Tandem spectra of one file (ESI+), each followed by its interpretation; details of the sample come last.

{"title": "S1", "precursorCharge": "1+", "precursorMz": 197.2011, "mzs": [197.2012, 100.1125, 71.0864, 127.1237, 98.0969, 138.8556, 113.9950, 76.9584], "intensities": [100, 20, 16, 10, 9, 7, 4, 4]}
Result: The ion is C12H25N2+. (p = 0.99). Retention 1.5 min.
Fragment ions: 197.2012 C12H25N2+ precursor; 127.1237 C7H15N2+; 100.1125 C6H14N+; 98.0969 C6H12N+; 71.0864 C5H11+

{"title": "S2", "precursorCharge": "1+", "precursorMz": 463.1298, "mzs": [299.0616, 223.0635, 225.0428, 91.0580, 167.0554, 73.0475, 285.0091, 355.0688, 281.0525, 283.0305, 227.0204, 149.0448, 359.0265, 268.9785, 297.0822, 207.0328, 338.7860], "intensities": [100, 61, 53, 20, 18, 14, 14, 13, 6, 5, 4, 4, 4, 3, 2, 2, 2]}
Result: Ion formula probably C23H22F3N2O3S+. (p = 0.90). Retention 1.6 min.
Fragment ions: 299.0616 C16H13NO3S+•; 285.0091 C12H6F3NO2S+•; 281.0525 C16H7F2N2O+; 91.0580 C4H11S+

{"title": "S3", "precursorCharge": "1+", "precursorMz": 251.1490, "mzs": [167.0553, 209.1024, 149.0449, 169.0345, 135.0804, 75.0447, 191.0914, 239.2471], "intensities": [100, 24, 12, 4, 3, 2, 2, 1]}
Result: Not annotated. Retention 1.7 min.

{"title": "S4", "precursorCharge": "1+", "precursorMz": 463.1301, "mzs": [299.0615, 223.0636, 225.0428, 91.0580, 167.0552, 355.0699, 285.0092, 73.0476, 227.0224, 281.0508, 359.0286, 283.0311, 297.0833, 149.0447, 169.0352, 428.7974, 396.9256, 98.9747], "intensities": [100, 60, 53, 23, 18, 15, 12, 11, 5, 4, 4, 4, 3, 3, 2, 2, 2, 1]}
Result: Ion formula probably C23H22F3N2O3S+. Class: Organooxygen compounds. (p = 0.90). Retention 1.7 min.
Fragment ions: 355.0699 C19H10F3N2O2+; 299.0615 C16H13NO3S+•; 285.0092 C12H6F3NO2S+•; 167.0552 C6H12FO2S+; 91.0580 C4H11S+

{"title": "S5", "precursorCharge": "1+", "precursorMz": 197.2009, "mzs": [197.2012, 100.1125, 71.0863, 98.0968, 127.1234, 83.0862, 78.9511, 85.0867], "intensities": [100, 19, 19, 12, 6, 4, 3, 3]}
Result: The ion is C12H25N2+. (p = 0.99). Retention 1.9 min.
Fragment ions: 197.2012 C12H25N2+ precursor; 127.1234 C7H15N2+; 100.1125 C6H14N+; 98.0968 C6H12N+; 83.0862 C6H11+; 71.0863 C5H11+

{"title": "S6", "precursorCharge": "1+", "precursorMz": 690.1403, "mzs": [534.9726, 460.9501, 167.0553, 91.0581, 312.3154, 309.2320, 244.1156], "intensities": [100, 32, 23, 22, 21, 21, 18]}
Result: No annotation. Retention 2.0 min.

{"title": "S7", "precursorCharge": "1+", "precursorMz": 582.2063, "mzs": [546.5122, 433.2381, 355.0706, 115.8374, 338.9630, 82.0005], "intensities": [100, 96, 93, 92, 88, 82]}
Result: Not annotated. Retention 2.0 min.

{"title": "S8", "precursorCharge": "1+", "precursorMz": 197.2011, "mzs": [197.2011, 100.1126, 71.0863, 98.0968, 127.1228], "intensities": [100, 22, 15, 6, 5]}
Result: The ion is C12H25N2+. (p = 0.99). Retention 2.1 min.
Fragment ions: 197.2011 C12H25N2+ precursor; 127.1228 C7H15N2+; 100.1126 C6H14N+; 98.0968 C6H12N+; 71.0863 C5H11+

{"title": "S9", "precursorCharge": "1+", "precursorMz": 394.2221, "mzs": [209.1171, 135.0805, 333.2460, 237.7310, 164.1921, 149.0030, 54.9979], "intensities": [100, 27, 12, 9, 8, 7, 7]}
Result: Best structure, with high confidence: Bisphenol A bis(2,3-dihydroxypropyl) ether, CC(C)(c1ccc(OCC(O)CO)cc1)c1ccc(OCC(O)CO)cc1 (C21H28O6, [M+NH4]+). Class: Benzene and substituted derivatives. (p = 0.94). Retention 2.1 min.
Chance of each structure for C21H28O6 [M+NH4]+: Bisphenol A bis(2,3-dihydroxypropyl) ether, CC(C)(c1ccc(OCC(O)CO)cc1)c1ccc(OCC(O)CO)cc1 94%; other 6%
Fragment ions: 209.1171 C12H17O3+ (piece *C(C)(C)c1ccc(OCC(O)CO)cc1); 135.0805 C9H11O+

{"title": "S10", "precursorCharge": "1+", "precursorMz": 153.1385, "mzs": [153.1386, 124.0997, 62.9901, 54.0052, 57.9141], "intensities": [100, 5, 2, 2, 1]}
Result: The ion is C9H17N2+. (p = 0.92). Retention 2.1 min.

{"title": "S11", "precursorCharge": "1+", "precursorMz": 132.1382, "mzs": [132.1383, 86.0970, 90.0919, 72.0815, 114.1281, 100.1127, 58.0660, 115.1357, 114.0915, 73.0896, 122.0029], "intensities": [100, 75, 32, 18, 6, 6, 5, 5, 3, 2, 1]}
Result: The ion is C7H18NO+. (p = 1.00). Retention 2.1 min.
Fragment ions: 132.1383 C7H18NO+ precursor; 114.1281 C7H16N+; 100.1127 C6H14N+; 90.0919 C4H12NO+; 86.0970 C5H12N+; 72.0815 C4H10N+; 58.0660 C3H8N+

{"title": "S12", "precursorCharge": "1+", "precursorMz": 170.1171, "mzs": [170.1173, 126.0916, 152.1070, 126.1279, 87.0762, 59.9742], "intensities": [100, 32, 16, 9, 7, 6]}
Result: The ion is C9H16NO2+. (p = 0.92). Retention 2.1 min.
Fragment ions: 170.1173 C9H16NO2+ precursor; 152.1070 C9H14NO+; 126.1279 C8H16N+; 126.0916 C7H12NO+

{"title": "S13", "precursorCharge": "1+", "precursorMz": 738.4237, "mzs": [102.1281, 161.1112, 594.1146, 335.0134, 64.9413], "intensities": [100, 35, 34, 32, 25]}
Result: No annotation. Retention 2.1 min.

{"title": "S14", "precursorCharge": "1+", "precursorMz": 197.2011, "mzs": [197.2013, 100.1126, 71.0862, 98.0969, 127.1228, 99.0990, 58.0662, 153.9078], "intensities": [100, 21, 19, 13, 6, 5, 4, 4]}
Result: The ion is C12H25N2+. (p = 0.99). Retention 2.4 min.
Fragment ions: 197.2013 C12H25N2+ precursor; 127.1228 C7H15N2+; 100.1126 C6H14N+; 98.0969 C6H12N+; 71.0862 C5H11+; 58.0662 C3H8N+

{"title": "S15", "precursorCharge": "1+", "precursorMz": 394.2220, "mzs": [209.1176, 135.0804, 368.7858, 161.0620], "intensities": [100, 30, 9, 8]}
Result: Best structure, with high confidence: Bisphenol A bis(2,3-dihydroxypropyl) ether, CC(C)(c1ccc(OCC(O)CO)cc1)c1ccc(OCC(O)CO)cc1 (C21H28O6, [M+NH4]+). Class: Benzene and substituted derivatives. (p = 0.90). Retention 2.4 min.
Chance of each structure for C21H28O6 [M+NH4]+: Bisphenol A bis(2,3-dihydroxypropyl) ether, CC(C)(c1ccc(OCC(O)CO)cc1)c1ccc(OCC(O)CO)cc1 90%; other 10%
Fragment ions: 209.1176 C12H17O3+ (piece *C(C)(C)c1ccc(OCC(O)CO)cc1); 135.0804 C9H11O+

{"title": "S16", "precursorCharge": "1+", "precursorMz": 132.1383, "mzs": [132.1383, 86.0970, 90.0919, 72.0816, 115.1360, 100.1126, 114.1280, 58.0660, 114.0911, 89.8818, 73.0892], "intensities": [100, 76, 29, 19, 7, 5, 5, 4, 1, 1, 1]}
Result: The ion is C7H18NO+. (p = 1.00). Retention 2.5 min.
Fragment ions: 132.1383 C7H18NO+ precursor; 114.1280 C7H16N+; 100.1126 C6H14N+; 90.0919 C4H12NO+; 86.0970 C5H12N+; 72.0816 C4H10N+; 58.0660 C3H8N+

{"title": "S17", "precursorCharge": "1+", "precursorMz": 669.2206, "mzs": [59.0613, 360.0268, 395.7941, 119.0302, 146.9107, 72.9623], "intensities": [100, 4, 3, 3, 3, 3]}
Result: No annotation. Retention 2.5 min.

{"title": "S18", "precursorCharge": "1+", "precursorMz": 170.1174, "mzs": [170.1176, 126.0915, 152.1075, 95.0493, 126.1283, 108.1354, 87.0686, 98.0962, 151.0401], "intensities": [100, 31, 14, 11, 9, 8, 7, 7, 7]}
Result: The ion is C9H16NO2+. (p = 1.00). Retention 2.5 min.
Fragment ions: 170.1176 C9H16NO2+ precursor; 152.1075 C9H14NO+; 126.1283 C8H16N+; 126.0915 C7H12NO+; 98.0962 C6H12N+; 95.0493 C6H7O+

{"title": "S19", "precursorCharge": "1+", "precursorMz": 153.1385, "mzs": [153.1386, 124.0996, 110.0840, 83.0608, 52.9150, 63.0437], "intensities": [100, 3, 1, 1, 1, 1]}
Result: The ion is C9H17N2+. (p = 0.96). Retention 2.5 min.
Fragment ions: 153.1386 C9H17N2+ precursor; 83.0608 C4H7N2+

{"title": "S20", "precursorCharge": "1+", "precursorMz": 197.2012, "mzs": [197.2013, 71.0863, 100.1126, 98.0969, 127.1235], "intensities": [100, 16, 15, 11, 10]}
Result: The ion is C12H25N2+. (p = 0.99). Retention 2.6 min.
Fragment ions: 197.2013 C12H25N2+ precursor; 127.1235 C7H15N2+; 100.1126 C6H14N+; 98.0969 C6H12N+; 71.0863 C5H11+

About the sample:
Source: Homo sapiens
Mass spectrometer: Thermo Scientific Q Exactive Orbitrap
Time: run-in end (before transplantation)
Method: lipidomics positive mode
Clinical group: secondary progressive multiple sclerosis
Material: cerebrospinal fluid
Treatment: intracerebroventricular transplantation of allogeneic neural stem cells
Sample metadata: time group: REND
Project: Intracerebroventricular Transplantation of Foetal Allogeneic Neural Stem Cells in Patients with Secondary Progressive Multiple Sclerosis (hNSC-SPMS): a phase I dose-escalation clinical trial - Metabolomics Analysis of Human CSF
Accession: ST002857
